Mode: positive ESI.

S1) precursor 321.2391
+++ 20–50 %:
119.0856 [C9H11+], 135.1159 [C10H15+], 321.2389 [C18H34NaO3+ (precursor)]
++++ > 50 %:
91.0535 [C7H7+], 93.0702 [C7H9+], 95.0863 [C7H11+], 105.0693 [C8H9+], 107.0871, 109.1007 [C8H13+], 121.1015 [C9H13+]
Assignment: The ion is C18H34NaO3+. (p = 0.90). tR 9.4 min.
Ranked candidates for C18H34O3 [M+Na]+: rosaprostol, CCCCCCC1CCC(O)C1CCCCCCC(=O)O 6%; other 94%

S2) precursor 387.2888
++ 5–20 %:
176.0841, 192.1102, 205.1233, 369.2663
+++ 20–50 %:
136.0464, 151.0757 [C9H11O2+], 177.0906 [C11H13O2+], 368.2577
++++ > 50 %:
135.0441 [C8H7O2+], 191.1064 [C12H15O2+]
Assignment: The ion is C25H39O3+. Another ion of the same compound would help confirm this. (p = 0.92). tR 10.1 min.

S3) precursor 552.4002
+ ≤ 5 %:
125.0001, 157.0984, 166.0655, 186.0792, 258.1094 [C8H21NO6P+]
++ 5–20 %:
104.1073 [C5H14NO+], 369.3321, 552.3976 [C28H59NO7P+ (precursor)]
++++ > 50 %:
184.0721 [C5H15NO4P+]
Assignment: [M+H]+ of LPC 20:0, C28H58NO7P (rule-based lipid annotation). tR 10.4 min.

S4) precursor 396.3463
+ ≤ 5 %:
247.2437
++ 5–20 %:
93.0686, 95.0861 [C7H11+], 109.1018 [C8H13+], 121.0980, 133.1055, 135.1162 [C10H15+], 265.2554
++++ > 50 %:
86.0962 [C5H12N+], 132.1013 [C6H14NO2+]
Assignment: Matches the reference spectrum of FA 18:1 amide of leucine: C24H45NO3, ion [M+H]+. Double-bond position and branching are not determined. tR 11.8 min.

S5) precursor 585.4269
+++ 20–50 %:
119.0853 [C9H11+], 147.1161 [C11H15+], 157.0989, 171.1152, 175.1486 [C13H19+], 197.1323 [C15H17+], 221.1531 [C14H21O2+], 223.1475 [C17H19+]
++++ > 50 %:
109.1014 [C8H13+], 145.1011 [C11H13+]
Assignment: Ion C40H57O3+, likely [M+H]+ of C40H56O3; structure open. Likely class: Prenol lipids. (p = 0.78). tR 13.2 min.
Ranked candidates for C40H56O3 [M+H]+: Antheraxanthin, CC(C=CC=C(C)C=CC1=C(C)CC(O)CC1(C)C)=CC=CC=C(C)C=CC=C(C)C=CC12OC1(C)CC(O)CC2(C)C 24%; capsanthin, CC(C=CC=C(C)C=CC(=O)C1(C)CC(O)CC1(C)C)=CC=CC=C(C)C=CC=C(C)C=CC1=C(C)CC(O)CC1(C)C 21%; CC(=O)CCCC(C)(C)C(=O)C=CC(C)=CC=CC(C)=CC=CC=C(C)C=CC=C(C)C=CC12OC1(C)CCCC2(C)C 4%; other 51%

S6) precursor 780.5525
++ 5–20 %:
185.0805 [C9H13O4+], 245.1527 [C16H21O2+], 309.2586, 310.2706, 337.2521 [C24H33O+], 356.2707, 464.2847
+++ 20–50 %:
355.2639 [C24H35O2+], 480.2734 [C22H43NO8P+]
++++ > 50 %:
184.0727 [C5H15NO4P+]
Assignment: [M+H]+ of PC 36:5, C44H78NO8P. (p = 0.92). tR 13.5 min.

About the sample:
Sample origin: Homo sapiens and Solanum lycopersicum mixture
MS platform: maXis
Sample metadata: serum percent: 0; extract: 70/30 methanol/water, SPE Oasis HLB; material: mixture of human serum (NIST SRM 1950), human fecal extracts and tomato seedling extract
Title: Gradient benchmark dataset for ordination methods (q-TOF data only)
